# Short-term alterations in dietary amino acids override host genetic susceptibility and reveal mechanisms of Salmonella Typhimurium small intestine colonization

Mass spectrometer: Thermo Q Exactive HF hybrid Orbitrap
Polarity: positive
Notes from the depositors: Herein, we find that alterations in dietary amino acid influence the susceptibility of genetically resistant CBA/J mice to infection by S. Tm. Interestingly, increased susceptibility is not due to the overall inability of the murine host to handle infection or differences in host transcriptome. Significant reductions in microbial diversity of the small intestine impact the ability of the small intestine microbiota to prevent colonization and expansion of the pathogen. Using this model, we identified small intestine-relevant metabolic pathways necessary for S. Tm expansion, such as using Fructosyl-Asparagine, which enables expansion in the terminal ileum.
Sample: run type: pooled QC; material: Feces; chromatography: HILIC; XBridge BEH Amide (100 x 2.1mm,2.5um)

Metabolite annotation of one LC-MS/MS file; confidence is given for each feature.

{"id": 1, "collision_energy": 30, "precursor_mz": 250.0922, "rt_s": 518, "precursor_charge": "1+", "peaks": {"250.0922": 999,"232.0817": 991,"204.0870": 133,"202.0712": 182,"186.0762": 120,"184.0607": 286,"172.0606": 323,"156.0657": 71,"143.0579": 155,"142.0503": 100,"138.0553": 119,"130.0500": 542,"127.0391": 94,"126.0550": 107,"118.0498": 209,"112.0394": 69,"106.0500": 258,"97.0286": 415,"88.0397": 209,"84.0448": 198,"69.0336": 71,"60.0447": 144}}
The ion is C9H16NO7+.
Candidates for C9H17NO8 [M+H-H2O]+, with the chance of each: N-(1-Deoxy-1-fructosyl)serine, O=C(O)C(CO)NCC1(O)OC(CO)C(O)C1O, p=0.06 | O=C(O)C(CO)NCC(=O)C(O)C(O)C(O)CO, p=0.05 | O=C(O)C(CO)NCC1(O)OCC(O)C(O)C1O, p=0.05 | O=CC(NC(CO)C(=O)O)C(O)C(O)C(O)CO (in silico), p=0.03 | other, p=0.81
Peak formulas, by exact mass: 250.0922 C9H16NO7+ (precursor) | 232.0817 C9H14NO6+ loss of H2O | 204.0870 C8H14NO5+ loss of CH2O2 | 202.0712 C8H12NO5+ loss of CH4O2 | 186.0762 C8H12NO4+ loss of CH2O2 + H2O | 184.0607 C8H10NO4+ loss of CH6O3 | 172.0606 C7H10NO4+ loss of C2H6O3 | 156.0657 C7H10NO3+ loss of C2H6O4 | 142.0503 C6H8NO3+ | 138.0553 C7H8NO2+ | 130.0500 C5H8NO3+ | 127.0391 C6H7O3+ | 126.0550 C6H8NO2+ | 118.0498 C4H8NO3+ | 112.0394 C5H6NO2+ | 106.0500 C3H8NO3+ | 97.0286 C5H5O2+ | 88.0397 C3H6NO2+ | 84.0448 C4H6NO+ | 69.0336 C4H5O+ | 60.0447 C2H6NO+

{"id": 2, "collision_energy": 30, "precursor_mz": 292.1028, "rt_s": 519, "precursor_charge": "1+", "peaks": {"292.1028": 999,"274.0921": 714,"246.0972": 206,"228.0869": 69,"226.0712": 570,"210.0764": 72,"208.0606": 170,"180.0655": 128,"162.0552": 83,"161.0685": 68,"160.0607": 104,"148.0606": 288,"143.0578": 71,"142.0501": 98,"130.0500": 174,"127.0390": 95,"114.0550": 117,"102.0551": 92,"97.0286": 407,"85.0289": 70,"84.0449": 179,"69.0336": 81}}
The ion is C11H18NO8+. Class: Carboxylic acids and derivatives.
Peak formulas, by exact mass: 292.1028 C11H18NO8+ (precursor) | 274.0921 C11H16NO7+ loss of H2O | 246.0972 C10H16NO6+ loss of CH2O2 | 228.0869 C10H14NO5+ loss of CH2O2 + H2O | 226.0712 C10H12NO5+ loss of CH6O3 | 210.0764 C10H12NO4+ loss of CH6O4 | 208.0606 C10H10NO4+ loss of CH8O4 | 180.0655 C9H10NO3+ | 162.0552 C9H8NO2+ | 160.0607 C6H10NO4+ | 148.0606 C5H10NO4+ | 142.0501 C6H8NO3+ | 130.0500 C5H8NO3+ | 127.0390 C6H7O3+ | 114.0550 C5H8NO2+ | 102.0551 C4H8NO2+ | 97.0286 C5H5O2+ | 85.0289 C4H5O2+ | 84.0449 C4H6NO+ | 69.0336 C4H5O+

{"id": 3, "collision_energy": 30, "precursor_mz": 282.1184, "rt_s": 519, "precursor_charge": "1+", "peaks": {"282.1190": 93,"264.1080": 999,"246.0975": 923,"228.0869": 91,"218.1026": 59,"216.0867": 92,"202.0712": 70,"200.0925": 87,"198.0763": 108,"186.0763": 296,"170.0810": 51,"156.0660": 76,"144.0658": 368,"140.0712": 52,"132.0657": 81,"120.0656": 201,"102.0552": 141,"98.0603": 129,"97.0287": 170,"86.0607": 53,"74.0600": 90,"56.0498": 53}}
C10H20NO8+; most likely C10H19NO8 as [M+H]+. No structure assigned.
Candidates for C10H19NO8 [M+H]+, with the chance of each: CC(O)C(NCC1(O)OCC(O)C(O)C1O)C(=O)O, p=0.09 | CC(O)C(NCC(=O)C(O)C(O)C(O)CO)C(=O)O, p=0.06 | CC(O)C(NC(C=O)C(O)C(O)C(O)CO)C(=O)O (in silico), p=0.06 | N-(1-Deoxy-1-fructosyl)threonine, CC(O)C(NCC1(O)OC(CO)C(O)C1O)C(=O)O, p=0.04 | other, p=0.75
Peak formulas, by exact mass: 282.1190 C10H20NO8+ (precursor) | 264.1080 C10H18NO7+ loss of H2O | 246.0975 C10H16NO6+ loss of 2 H2O | 228.0869 C10H14NO5+ loss of 3 H2O | 218.1026 C9H16NO5+ loss of CH2O2 + H2O | 216.0867 C9H14NO5+ loss of CH6O3 | 202.0712 C8H12NO5+ loss of C2H8O3 | 200.0925 C9H14NO4+ loss of CH6O4 | 198.0763 C9H12NO4+ loss of CH8O4 | 186.0763 C8H12NO4+ loss of C2H8O4 | 170.0810 C8H12NO3+ | 156.0660 C7H10NO3+ | 144.0658 C6H10NO3+ | 140.0712 C7H10NO2+ | 132.0657 C5H10NO3+ | 120.0656 C4H10NO3+ | 102.0552 C4H8NO2+ | 98.0603 C5H8NO+ | 97.0287 C5H5O2+ | 86.0607 C4H8NO+ | 74.0600 C3H8NO+ | 56.0498 C3H6N+

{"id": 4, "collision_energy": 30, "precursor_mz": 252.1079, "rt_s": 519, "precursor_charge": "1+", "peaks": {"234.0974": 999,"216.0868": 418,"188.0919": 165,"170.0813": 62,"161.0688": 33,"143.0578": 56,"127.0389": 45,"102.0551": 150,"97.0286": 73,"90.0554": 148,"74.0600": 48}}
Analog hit: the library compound | O=CC(NCC(O)CO)C(O)C(O)C(O)CO | [M+H]+ | delta -2.0157 | -H2. Ion C9H18NO7+, neutral C9H17NO7. The formula is firmer than the structure.
Peak formulas, by exact mass: 234.0974 C9H16NO6+ loss of H2O | 216.0868 C9H14NO5+ loss of 2 H2O | 188.0919 C8H14NO4+ loss of CH2O2 + H2O | 170.0813 C8H12NO3+ loss of CH6O4 | 127.0389 C6H7O3+ | 102.0551 C4H8NO2+ | 97.0286 C5H5O2+ | 90.0554 C3H8NO2+ | 74.0600 C3H8NO+

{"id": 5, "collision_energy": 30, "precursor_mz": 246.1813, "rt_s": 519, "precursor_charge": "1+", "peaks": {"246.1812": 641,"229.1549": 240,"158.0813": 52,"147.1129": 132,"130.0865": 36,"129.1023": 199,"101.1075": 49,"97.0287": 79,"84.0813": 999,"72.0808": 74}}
C11H24N3O3+; most likely C11H23N3O3 as [M+H]+. No structure assigned.
Candidates for C11H23N3O3 [M+H]+, with the chance of each: Lysylvaline, CC(C)C(NC(=O)C(N)CCCCN)C(=O)O, p=0.30 | Valyllysine, CC(C)C(N)C(=O)NC(CCCCN)C(=O)O, p=0.05 | other, p=0.65
Peak formulas, by exact mass: 246.1812 C11H24N3O3+ (precursor) | 229.1549 C11H21N2O3+ loss of NH3 | 158.0813 C7H12NO3+ loss of C4H12N2 | 147.1129 C6H15N2O2+ loss of C5H9NO | 129.1023 C6H13N2O+ | 101.1075 C5H13N2+ | 97.0287 C5H5O2+ | 84.0813 C5H10N+ | 72.0808 C4H10N+

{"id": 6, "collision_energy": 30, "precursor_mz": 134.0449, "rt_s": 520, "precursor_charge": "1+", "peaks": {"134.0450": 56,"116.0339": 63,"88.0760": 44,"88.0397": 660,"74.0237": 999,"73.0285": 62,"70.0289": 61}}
C4H7NO4, seen as [M+H]+; assigned to Aspartic acid, NC(CC(=O)O)C(=O)O. Class: Carboxylic acids and derivatives.
Candidates for C4H7NO4 [M+H]+, with the chance of each: Aspartic acid, NC(CC(=O)O)C(=O)O, p=0.97 | other, p=0.03
Peak formulas, by exact mass: 134.0450 C4H8NO4+ (precursor) | 116.0339 C4H6NO3+ loss of H2O | 88.0397 C3H6NO2+ loss of CH2O2 | 74.0237 C2H4NO2+ loss of C2H4O2 | 73.0285 C3H5O2+ loss of CH3NO2 | 70.0289 C3H4NO+ loss of CH2O2 + H2O

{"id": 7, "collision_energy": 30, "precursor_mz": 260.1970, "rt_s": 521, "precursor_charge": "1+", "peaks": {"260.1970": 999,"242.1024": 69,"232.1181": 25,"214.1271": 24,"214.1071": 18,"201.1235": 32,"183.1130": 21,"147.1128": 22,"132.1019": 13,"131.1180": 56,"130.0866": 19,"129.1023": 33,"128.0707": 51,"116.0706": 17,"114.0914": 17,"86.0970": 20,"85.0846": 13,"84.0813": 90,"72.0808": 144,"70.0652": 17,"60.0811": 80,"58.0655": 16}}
The ion is C12H26N3O3+. Class: Carboxylic acids and derivatives. Possibly formed in the source.
Peak formulas, by exact mass: 260.1970 C12H26N3O3+ (precursor) | 201.1235 C9H17N2O3+ loss of C3H9N | 183.1130 C9H15N2O2+ loss of C3H11NO | 147.1128 C6H15N2O2+ | 132.1019 C6H14NO2+ | 131.1180 C6H15N2O+ | 130.0866 C6H12NO2+ | 129.1023 C6H13N2O+ | 128.0707 C6H10NO2+ | 116.0706 C5H10NO2+ | 114.0914 C6H12NO+ | 86.0970 C5H12N+ | 84.0813 C5H10N+ | 72.0808 C4H10N+ | 70.0652 C4H8N+ | 60.0811 C3H10N+ | 58.0655 C3H8N+

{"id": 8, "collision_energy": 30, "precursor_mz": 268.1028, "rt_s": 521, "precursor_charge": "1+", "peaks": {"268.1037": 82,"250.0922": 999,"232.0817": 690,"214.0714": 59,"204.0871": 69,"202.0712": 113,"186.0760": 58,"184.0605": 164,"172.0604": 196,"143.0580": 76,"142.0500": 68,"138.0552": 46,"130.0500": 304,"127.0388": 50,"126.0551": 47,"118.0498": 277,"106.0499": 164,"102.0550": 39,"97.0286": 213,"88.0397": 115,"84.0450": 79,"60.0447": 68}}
C9H18NO8+; most likely C9H17NO8 as [M+H]+. No structure assigned.
Candidates for C9H17NO8 [M+H]+, with the chance of each: N-(1-Deoxy-1-fructosyl)serine, O=C(O)C(CO)NCC1(O)OC(CO)C(O)C1O, p=0.10 | other, p=0.90
Peak formulas, by exact mass: 268.1037 C9H18NO8+ (precursor) | 250.0922 C9H16NO7+ loss of H2O | 232.0817 C9H14NO6+ loss of 2 H2O | 214.0714 C9H12NO5+ loss of 3 H2O | 204.0871 C8H14NO5+ loss of CH2O2 + H2O | 202.0712 C8H12NO5+ loss of CH6O3 | 186.0760 C8H12NO4+ loss of CH6O4 | 184.0605 C8H10NO4+ loss of CH8O4 | 172.0604 C7H10NO4+ loss of C2H8O4 | 142.0500 C6H8NO3+ | 138.0552 C7H8NO2+ | 130.0500 C5H8NO3+ | 127.0388 C6H7O3+ | 126.0551 C6H8NO2+ | 118.0498 C4H8NO3+ | 106.0499 C3H8NO3+ | 97.0286 C5H5O2+ | 88.0397 C3H6NO2+ | 84.0450 C4H6NO+ | 60.0447 C2H6NO+

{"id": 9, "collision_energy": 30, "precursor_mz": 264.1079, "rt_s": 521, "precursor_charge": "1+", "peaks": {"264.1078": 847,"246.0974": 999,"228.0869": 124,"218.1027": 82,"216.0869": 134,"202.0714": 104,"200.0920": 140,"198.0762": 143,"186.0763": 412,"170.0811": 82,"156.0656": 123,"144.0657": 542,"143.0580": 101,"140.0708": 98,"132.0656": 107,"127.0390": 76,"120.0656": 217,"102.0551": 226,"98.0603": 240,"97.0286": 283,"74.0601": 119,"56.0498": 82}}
The ion is C10H18NO7+.
Peak formulas, by exact mass: 264.1078 C10H18NO7+ (precursor) | 246.0974 C10H16NO6+ loss of H2O | 228.0869 C10H14NO5+ loss of 2 H2O | 218.1027 C9H16NO5+ loss of CH2O2 | 216.0869 C9H14NO5+ loss of CH4O2 | 202.0714 C8H12NO5+ loss of C2H6O2 | 200.0920 C9H14NO4+ loss of CH2O2 + H2O | 198.0762 C9H12NO4+ loss of CH6O3 | 186.0763 C8H12NO4+ loss of C2H6O3 | 170.0811 C8H12NO3+ loss of C2H6O4 | 156.0656 C7H10NO3+ | 144.0657 C6H10NO3+ | 140.0708 C7H10NO2+ | 132.0656 C5H10NO3+ | 127.0390 C6H7O3+ | 120.0656 C4H10NO3+ | 102.0551 C4H8NO2+ | 98.0603 C5H8NO+ | 97.0286 C5H5O2+ | 74.0601 C3H8NO+ | 56.0498 C3H6N+

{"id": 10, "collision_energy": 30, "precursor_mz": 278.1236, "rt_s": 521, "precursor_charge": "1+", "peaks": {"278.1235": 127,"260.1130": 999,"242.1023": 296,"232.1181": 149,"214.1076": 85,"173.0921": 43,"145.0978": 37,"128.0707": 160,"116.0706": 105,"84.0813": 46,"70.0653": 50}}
C11H20NO7+; most likely C11H19NO7 as [M+H]+. No structure assigned. Class: Carboxylic acids and derivatives.
Candidates for C11H19NO7 [M+H]+, with the chance of each: N-(1-Deoxy-1-fructosyl)proline, O=C(O)C1CCCN1CC1(O)OC(CO)C(O)C1O, p=0.14 | O=C(O)C1CCCN1CC1(O)OCC(O)C(O)C1O, p=0.14 | O=C(OCC1OC(O)C(O)C(O)C1O)C1CCCN1, p=0.04 | O=CC(O)C(O)C(O)C(O)CN1CCCC1C(=O)O (in silico), p=0.04 | other, p=0.64
Peak formulas, by exact mass: 278.1235 C11H20NO7+ (precursor) | 260.1130 C11H18NO6+ loss of H2O | 242.1023 C11H16NO5+ loss of 2 H2O | 232.1181 C10H18NO5+ loss of CH2O2 | 214.1076 C10H16NO4+ loss of CH2O2 + H2O | 128.0707 C6H10NO2+ | 116.0706 C5H10NO2+ | 84.0813 C5H10N+ | 70.0653 C4H8N+

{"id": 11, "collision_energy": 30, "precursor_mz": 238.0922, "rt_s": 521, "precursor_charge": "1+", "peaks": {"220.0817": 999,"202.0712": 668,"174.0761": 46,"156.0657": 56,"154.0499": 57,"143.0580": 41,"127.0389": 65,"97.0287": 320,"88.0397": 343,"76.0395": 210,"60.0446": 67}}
C8H16NO7+; most likely C8H15NO7 as [M+H]+. No structure assigned. Class: Carboxylic acids and derivatives.
Peak formulas, by exact mass: 220.0817 C8H14NO6+ loss of H2O | 202.0712 C8H12NO5+ loss of 2 H2O | 174.0761 C7H12NO4+ loss of CH2O2 + H2O | 156.0657 C7H10NO3+ loss of CH6O4 | 154.0499 C7H8NO3+ loss of CH8O4 | 127.0389 C6H7O3+ | 97.0287 C5H5O2+ | 88.0397 C3H6NO2+ | 76.0395 C2H6NO2+ | 60.0446 C2H6NO+

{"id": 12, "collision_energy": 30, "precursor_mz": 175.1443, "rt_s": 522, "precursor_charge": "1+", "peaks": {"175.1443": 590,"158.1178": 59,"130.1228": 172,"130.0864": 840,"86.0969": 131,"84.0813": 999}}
C8H19N2O2+; most likely C8H18N2O2 as [M+H]+. No structure assigned. Class: Carboxylic acids and derivatives.
Candidates for C8H18N2O2 [M+H]+, with the chance of each: N6,N6-Dimethyllysine, CN(C)CCCCC(N)C(=O)O, p=0.38 | 2-amino-6-(ethylamino)hexanoic acid, CCNCCCCC(N)C(=O)O, p=0.05 | other, p=0.57
Peak formulas, by exact mass: 175.1443 C8H19N2O2+ (precursor) | 158.1178 C8H16NO2+ loss of NH3 | 130.1228 C7H16NO+ loss of CH3NO | 130.0864 C6H12NO2+ loss of C2H7N | 86.0969 C5H12N+ loss of C3H7NO2 | 84.0813 C5H10N+ loss of C3H9NO2

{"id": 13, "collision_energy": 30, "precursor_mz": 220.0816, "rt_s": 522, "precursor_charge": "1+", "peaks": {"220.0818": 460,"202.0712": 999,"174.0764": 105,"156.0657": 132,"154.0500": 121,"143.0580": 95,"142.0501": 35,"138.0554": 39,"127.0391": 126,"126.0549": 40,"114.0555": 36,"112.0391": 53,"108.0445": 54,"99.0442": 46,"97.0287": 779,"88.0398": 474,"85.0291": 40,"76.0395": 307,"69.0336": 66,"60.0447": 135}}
The ion is C8H14NO6+. Class: Carboxylic acids and derivatives.
Peak formulas, by exact mass: 220.0818 C8H14NO6+ (precursor) | 202.0712 C8H12NO5+ loss of H2O | 174.0764 C7H12NO4+ loss of CH2O2 | 156.0657 C7H10NO3+ loss of CH2O2 + H2O | 154.0500 C7H8NO3+ loss of CH6O3 | 127.0391 C6H7O3+ loss of C2H7NO3 | 112.0391 C5H6NO2+ | 108.0445 C6H6NO+ | 99.0442 C5H7O2+ | 97.0287 C5H5O2+ | 88.0398 C3H6NO2+ | 85.0291 C4H5O2+ | 76.0395 C2H6NO2+ | 69.0336 C4H5O+ | 60.0447 C2H6NO+

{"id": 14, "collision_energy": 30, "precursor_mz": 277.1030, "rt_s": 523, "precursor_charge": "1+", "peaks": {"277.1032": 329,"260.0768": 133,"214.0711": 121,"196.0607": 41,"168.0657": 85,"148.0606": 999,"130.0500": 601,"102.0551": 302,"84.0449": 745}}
[M+H]+ of .gamma.-Glutamyl-L-glutamic Acid (C10H16N2O7); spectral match. C(CC(=O)O)C(NC(=O)CCC(N)C(=O)O)C(=O)O.
Peak formulas, by exact mass: 277.1032 C10H17N2O7+ (precursor) | 260.0768 C10H14NO7+ loss of NH3 | 214.0711 C9H12NO5+ loss of CH5NO2 | 196.0607 C9H10NO4+ loss of CH7NO3 | 168.0657 C8H10NO3+ | 148.0606 C5H10NO4+ (*NC(CCC(=O)O)C(=O)O) | 130.0500 C5H8NO3+ (*C(=O)CCC(N)C(=O)O) | 102.0551 C4H8NO2+ (*CCC(N)C(=O)O) | 84.0449 C4H6NO+

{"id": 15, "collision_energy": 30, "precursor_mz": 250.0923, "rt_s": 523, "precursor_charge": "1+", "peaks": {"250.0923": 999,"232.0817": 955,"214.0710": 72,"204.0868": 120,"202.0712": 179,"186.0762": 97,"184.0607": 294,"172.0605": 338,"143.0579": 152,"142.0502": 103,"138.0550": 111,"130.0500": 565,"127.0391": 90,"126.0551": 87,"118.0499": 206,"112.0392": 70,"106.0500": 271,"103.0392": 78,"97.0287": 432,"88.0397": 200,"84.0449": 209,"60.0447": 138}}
The ion is C9H16NO7+.
Candidates for C9H17NO8 [M+H-H2O]+, with the chance of each: N-(1-Deoxy-1-fructosyl)serine, O=C(O)C(CO)NCC1(O)OC(CO)C(O)C1O, p=0.06 | O=C(O)C(CO)NCC(=O)C(O)C(O)C(O)CO, p=0.05 | O=C(O)C(CO)NCC1(O)OCC(O)C(O)C1O, p=0.05 | O=CC(NC(CO)C(=O)O)C(O)C(O)C(O)CO (in silico), p=0.03 | other, p=0.81
Peak formulas, by exact mass: 250.0923 C9H16NO7+ (precursor) | 232.0817 C9H14NO6+ loss of H2O | 214.0710 C9H12NO5+ loss of 2 H2O | 204.0868 C8H14NO5+ loss of CH2O2 | 202.0712 C8H12NO5+ loss of CH4O2 | 186.0762 C8H12NO4+ loss of CH2O2 + H2O | 184.0607 C8H10NO4+ loss of CH6O3 | 172.0605 C7H10NO4+ loss of C2H6O3 | 142.0502 C6H8NO3+ | 138.0550 C7H8NO2+ | 130.0500 C5H8NO3+ | 127.0391 C6H7O3+ | 126.0551 C6H8NO2+ | 118.0499 C4H8NO3+ | 112.0392 C5H6NO2+ | 106.0500 C3H8NO3+ | 103.0392 C4H7O3+ | 97.0287 C5H5O2+ | 88.0397 C3H6NO2+ | 84.0449 C4H6NO+ | 60.0447 C2H6NO+

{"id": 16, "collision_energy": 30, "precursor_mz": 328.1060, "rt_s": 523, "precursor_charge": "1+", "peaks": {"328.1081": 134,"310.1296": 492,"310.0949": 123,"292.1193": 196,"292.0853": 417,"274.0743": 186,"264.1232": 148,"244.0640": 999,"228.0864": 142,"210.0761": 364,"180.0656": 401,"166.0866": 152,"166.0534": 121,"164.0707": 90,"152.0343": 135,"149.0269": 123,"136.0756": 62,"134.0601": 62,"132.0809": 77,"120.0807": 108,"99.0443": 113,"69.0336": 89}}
C11H22NO8S+; most likely C11H21NO8S as [M+H]+. No structure assigned. Class: Carboxylic acids and derivatives.
Peak formulas, by exact mass: 328.1081 C11H22NO8S+ (precursor) | 310.0949 C11H20NO7S+ loss of H2O | 292.0853 C11H18NO6S+ loss of 2 H2O | 274.0743 C11H16NO5S+ loss of 3 H2O | 244.0640 C10H14NO4S+ loss of CH8O4 | 228.0864 C10H14NO5+ | 210.0761 C10H12NO4+ | 180.0656 C9H10NO3+ | 166.0866 C9H12NO2+ | 166.0534 C5H12NO3S+ | 164.0707 C9H10NO2+ | 152.0343 C7H6NO3+ | 149.0269 C5H9O3S+ | 136.0756 C8H10NO+ | 134.0601 C8H8NO+ | 132.0809 C9H10N+ | 120.0807 C8H10N+ | 99.0443 C5H7O2+ | 69.0336 C4H5O+

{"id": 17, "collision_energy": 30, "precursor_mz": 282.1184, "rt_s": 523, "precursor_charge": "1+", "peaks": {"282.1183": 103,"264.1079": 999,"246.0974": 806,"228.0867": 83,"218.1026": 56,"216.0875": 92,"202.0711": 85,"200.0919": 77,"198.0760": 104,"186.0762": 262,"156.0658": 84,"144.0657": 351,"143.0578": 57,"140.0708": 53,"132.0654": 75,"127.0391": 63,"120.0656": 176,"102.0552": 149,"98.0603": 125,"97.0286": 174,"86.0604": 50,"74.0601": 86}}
C10H20NO8+; most likely C10H19NO8 as [M+H]+. No structure assigned.
Candidates for C10H19NO8 [M+H]+, with the chance of each: CC(O)C(NCC1(O)OCC(O)C(O)C1O)C(=O)O, p=0.09 | CC(O)C(NCC(=O)C(O)C(O)C(O)CO)C(=O)O, p=0.06 | CC(O)C(NC(C=O)C(O)C(O)C(O)CO)C(=O)O (in silico), p=0.06 | N-(1-Deoxy-1-fructosyl)threonine, CC(O)C(NCC1(O)OC(CO)C(O)C1O)C(=O)O, p=0.04 | other, p=0.75
Peak formulas, by exact mass: 282.1183 C10H20NO8+ (precursor) | 264.1079 C10H18NO7+ loss of H2O | 246.0974 C10H16NO6+ loss of 2 H2O | 228.0867 C10H14NO5+ loss of 3 H2O | 218.1026 C9H16NO5+ loss of CH2O2 + H2O | 216.0875 C9H14NO5+ loss of CH6O3 | 202.0711 C8H12NO5+ loss of C2H8O3 | 200.0919 C9H14NO4+ loss of CH6O4 | 198.0760 C9H12NO4+ loss of CH8O4 | 186.0762 C8H12NO4+ loss of C2H8O4 | 156.0658 C7H10NO3+ | 144.0657 C6H10NO3+ | 140.0708 C7H10NO2+ | 132.0654 C5H10NO3+ | 127.0391 C6H7O3+ | 120.0656 C4H10NO3+ | 102.0552 C4H8NO2+ | 98.0603 C5H8NO+ | 97.0286 C5H5O2+ | 86.0604 C4H8NO+ | 74.0601 C3H8NO+

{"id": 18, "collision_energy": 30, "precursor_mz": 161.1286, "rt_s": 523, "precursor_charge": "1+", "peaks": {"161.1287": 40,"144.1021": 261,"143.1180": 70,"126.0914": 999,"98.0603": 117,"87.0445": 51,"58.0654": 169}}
The ion is C7H17N2O2+.
Peak formulas, by exact mass: 161.1287 C7H17N2O2+ (precursor) | 144.1021 C7H14NO2+ loss of NH3 | 143.1180 C7H15N2O+ loss of H2O | 126.0914 C7H12NO+ loss of H2O + NH3 | 98.0603 C5H8NO+ loss of C2H9NO | 87.0445 C4H7O2+ loss of C3H10N2 | 58.0654 C3H8N+

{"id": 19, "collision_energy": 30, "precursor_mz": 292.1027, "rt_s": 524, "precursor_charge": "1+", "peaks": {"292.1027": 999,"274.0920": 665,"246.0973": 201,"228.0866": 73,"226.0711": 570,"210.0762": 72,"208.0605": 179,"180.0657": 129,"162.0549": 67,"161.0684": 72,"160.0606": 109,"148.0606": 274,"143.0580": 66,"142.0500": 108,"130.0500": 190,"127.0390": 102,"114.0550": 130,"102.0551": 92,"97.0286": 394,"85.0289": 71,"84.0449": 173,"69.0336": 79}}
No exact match. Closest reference: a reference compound, O=CC(NC(CCC(=O)O)C(=O)O)C(O)C(O)C(O)CO ([M+H]+ 310.1133), shifted by -18.0106 (-H2O). Ion formula C11H18NO8+. The formula is firmer than the structure.
Peak formulas, by exact mass: 292.1027 C11H18NO8+ (precursor) | 274.0920 C11H16NO7+ loss of H2O | 246.0973 C10H16NO6+ loss of CH2O2 | 228.0866 C10H14NO5+ loss of CH2O2 + H2O | 226.0711 C10H12NO5+ loss of CH6O3 | 210.0762 C10H12NO4+ loss of CH6O4 | 208.0605 C10H10NO4+ loss of CH8O4 | 180.0657 C9H10NO3+ | 162.0549 C9H8NO2+ | 148.0606 C5H10NO4+ | 142.0500 C6H8NO3+ | 130.0500 C5H8NO3+ | 127.0390 C6H7O3+ | 114.0550 C5H8NO2+ | 102.0551 C4H8NO2+ | 97.0286 C5H5O2+ | 85.0289 C4H5O2+ | 84.0449 C4H6NO+

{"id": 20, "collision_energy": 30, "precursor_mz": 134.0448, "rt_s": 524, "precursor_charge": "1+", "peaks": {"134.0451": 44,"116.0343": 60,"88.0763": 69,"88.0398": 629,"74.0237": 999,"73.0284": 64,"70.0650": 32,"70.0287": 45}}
Putatively Aspartic acid (C4H7NO4, [M+H]+): NC(CC(=O)O)C(=O)O A positional isomer or stereoisomer could give the same spectrum. Class: Carboxylic acids and derivatives.
Peak formulas, by exact mass: 134.0451 C4H8NO4+ (precursor) | 116.0343 C4H6NO3+ loss of H2O | 88.0398 C3H6NO2+ loss of CH2O2 | 74.0237 C2H4NO2+ loss of C2H4O2 | 70.0287 C3H4NO+ loss of CH2O2 + H2O

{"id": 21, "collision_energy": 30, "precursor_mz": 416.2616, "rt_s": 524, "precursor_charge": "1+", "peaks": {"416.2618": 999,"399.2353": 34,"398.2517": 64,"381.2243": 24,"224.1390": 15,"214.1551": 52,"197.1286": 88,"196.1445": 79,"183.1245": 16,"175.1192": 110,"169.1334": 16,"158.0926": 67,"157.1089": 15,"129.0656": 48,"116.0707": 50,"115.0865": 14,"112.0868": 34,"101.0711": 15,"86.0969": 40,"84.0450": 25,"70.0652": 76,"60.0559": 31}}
The ion is C17H34N7O5+. Class: Polypeptides.
Peak formulas, by exact mass: 416.2618 C17H34N7O5+ (precursor) | 399.2353 C17H31N6O5+ loss of NH3 | 398.2517 C17H32N7O4+ loss of H2O | 381.2243 C17H29N6O4+ loss of H2O + NH3 | 224.1390 C11H18N3O2+ | 214.1551 C10H20N3O2+ | 197.1286 C10H17N2O2+ | 196.1445 C10H18N3O+ | 183.1245 C8H15N4O+ | 175.1192 C6H15N4O2+ | 169.1334 C9H17N2O+ | 158.0926 C6H12N3O2+ | 157.1089 C6H13N4O+ | 129.0656 C5H9N2O2+ | 116.0707 C5H10NO2+ | 115.0865 C5H11N2O+ | 112.0868 C5H10N3+ | 101.0711 C4H9N2O+ | 86.0969 C5H12N+ | 84.0450 C4H6NO+ | 70.0652 C4H8N+

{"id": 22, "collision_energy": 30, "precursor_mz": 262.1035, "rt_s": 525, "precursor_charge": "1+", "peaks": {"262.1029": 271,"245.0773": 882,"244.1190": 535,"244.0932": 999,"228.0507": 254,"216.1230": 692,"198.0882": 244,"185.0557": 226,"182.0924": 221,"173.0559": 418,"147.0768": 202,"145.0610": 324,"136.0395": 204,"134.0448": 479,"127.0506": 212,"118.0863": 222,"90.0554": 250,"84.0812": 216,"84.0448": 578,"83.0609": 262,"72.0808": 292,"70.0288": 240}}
C9H16N3O6+; most likely C9H15N3O6 as [M+H]+. No structure assigned. Class: Carboxylic acids and derivatives.
Candidates for C9H15N3O6 [M+H]+, with the chance of each: Gln-Asp, NC(=O)CCC(N)C(=O)NC(CC(=O)O)C(=O)O, p=0.45 | aspartylglutamine, NC(=O)CCC(NC(=O)C(N)CC(=O)O)C(=O)O, p=0.11 | other, p=0.44
Peak formulas, by exact mass: 262.1029 C9H16N3O6+ (precursor) | 245.0773 C9H13N2O6+ loss of NH3 | 244.0932 C9H14N3O5+ loss of H2O | 198.0882 C8H12N3O3+ loss of CH2O2 + H2O | 185.0557 C7H9N2O4+ loss of C2H7NO2 | 182.0924 C8H12N3O2+ loss of CH4O4 | 173.0559 C6H9N2O4+ loss of C3H7NO2 | 147.0768 C5H11N2O3+ | 145.0610 C5H9N2O3+ | 136.0395 C7H6NO2+ | 134.0448 C4H8NO4+ | 127.0506 C5H7N2O2+ | 118.0863 C5H12NO2+ | 90.0554 C3H8NO2+ | 84.0812 C5H10N+ | 84.0448 C4H6NO+ | 83.0609 C4H7N2+ | 72.0808 C4H10N+ | 70.0288 C3H4NO+

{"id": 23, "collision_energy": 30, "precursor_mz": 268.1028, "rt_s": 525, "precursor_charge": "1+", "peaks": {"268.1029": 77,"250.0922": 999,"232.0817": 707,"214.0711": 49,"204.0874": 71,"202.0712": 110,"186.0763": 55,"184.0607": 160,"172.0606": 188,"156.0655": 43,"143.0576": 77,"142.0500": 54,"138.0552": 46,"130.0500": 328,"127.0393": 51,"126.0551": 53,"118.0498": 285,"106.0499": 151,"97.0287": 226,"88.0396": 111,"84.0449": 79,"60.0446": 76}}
C9H18NO8+; most likely C9H17NO8 as [M+H]+. No structure assigned.
Candidates for C9H17NO8 [M+H]+, with the chance of each: N-(1-Deoxy-1-fructosyl)serine, O=C(O)C(CO)NCC1(O)OC(CO)C(O)C1O, p=0.10 | other, p=0.90
Peak formulas, by exact mass: 268.1029 C9H18NO8+ (precursor) | 250.0922 C9H16NO7+ loss of H2O | 232.0817 C9H14NO6+ loss of 2 H2O | 214.0711 C9H12NO5+ loss of 3 H2O | 204.0874 C8H14NO5+ loss of CH2O2 + H2O | 202.0712 C8H12NO5+ loss of CH6O3 | 186.0763 C8H12NO4+ loss of CH6O4 | 184.0607 C8H10NO4+ loss of CH8O4 | 172.0606 C7H10NO4+ loss of C2H8O4 | 156.0655 C7H10NO3+ | 142.0500 C6H8NO3+ | 138.0552 C7H8NO2+ | 130.0500 C5H8NO3+ | 127.0393 C6H7O3+ | 126.0551 C6H8NO2+ | 118.0498 C4H8NO3+ | 106.0499 C3H8NO3+ | 97.0287 C5H5O2+ | 88.0396 C3H6NO2+ | 84.0449 C4H6NO+ | 60.0446 C2H6NO+

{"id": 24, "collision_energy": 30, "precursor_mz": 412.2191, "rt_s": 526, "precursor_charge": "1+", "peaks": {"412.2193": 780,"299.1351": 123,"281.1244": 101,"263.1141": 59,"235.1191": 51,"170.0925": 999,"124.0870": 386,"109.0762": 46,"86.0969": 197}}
C18H30N5O6+; most likely C18H29N5O6 as [M+H]+. No structure assigned.
Candidates for C18H29N5O6 [M+H]+, with the chance of each: CCC(C)C(N)C(=O)NC(CCC(=O)O)C(=O)NC(Cc1cn(C)cn1)C(=O)O (in silico), p=0.08 | CC(C)CC(N)C(=O)NC(CCC(=O)O)C(=O)NC(Cc1cn(C)cn1)C(=O)O (in silico), p=0.06 | other, p=0.86
Peak formulas, by exact mass: 412.2193 C18H30N5O6+ (precursor) | 299.1351 C12H19N4O5+ | 281.1244 C12H17N4O4+ | 263.1141 C12H15N4O3+ | 235.1191 C11H15N4O2+ | 170.0925 C7H12N3O2+ | 124.0870 C6H10N3+ | 109.0762 C6H9N2+ | 86.0969 C5H12N+

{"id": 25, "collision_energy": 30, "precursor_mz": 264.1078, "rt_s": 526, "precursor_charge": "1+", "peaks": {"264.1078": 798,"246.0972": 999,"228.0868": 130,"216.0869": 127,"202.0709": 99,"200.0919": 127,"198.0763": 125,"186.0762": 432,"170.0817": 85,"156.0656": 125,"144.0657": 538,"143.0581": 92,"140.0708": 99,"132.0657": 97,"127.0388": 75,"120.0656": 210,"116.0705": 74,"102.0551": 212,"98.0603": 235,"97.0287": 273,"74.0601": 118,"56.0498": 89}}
The ion is C10H18NO7+.
Peak formulas, by exact mass: 264.1078 C10H18NO7+ (precursor) | 246.0972 C10H16NO6+ loss of H2O | 228.0868 C10H14NO5+ loss of 2 H2O | 216.0869 C9H14NO5+ loss of CH4O2 | 202.0709 C8H12NO5+ loss of C2H6O2 | 200.0919 C9H14NO4+ loss of CH2O2 + H2O | 198.0763 C9H12NO4+ loss of CH6O3 | 186.0762 C8H12NO4+ loss of C2H6O3 | 170.0817 C8H12NO3+ loss of C2H6O4 | 156.0656 C7H10NO3+ | 144.0657 C6H10NO3+ | 140.0708 C7H10NO2+ | 132.0657 C5H10NO3+ | 127.0388 C6H7O3+ | 120.0656 C4H10NO3+ | 116.0705 C5H10NO2+ | 102.0551 C4H8NO2+ | 98.0603 C5H8NO+ | 97.0287 C5H5O2+ | 74.0601 C3H8NO+ | 56.0498 C3H6N+
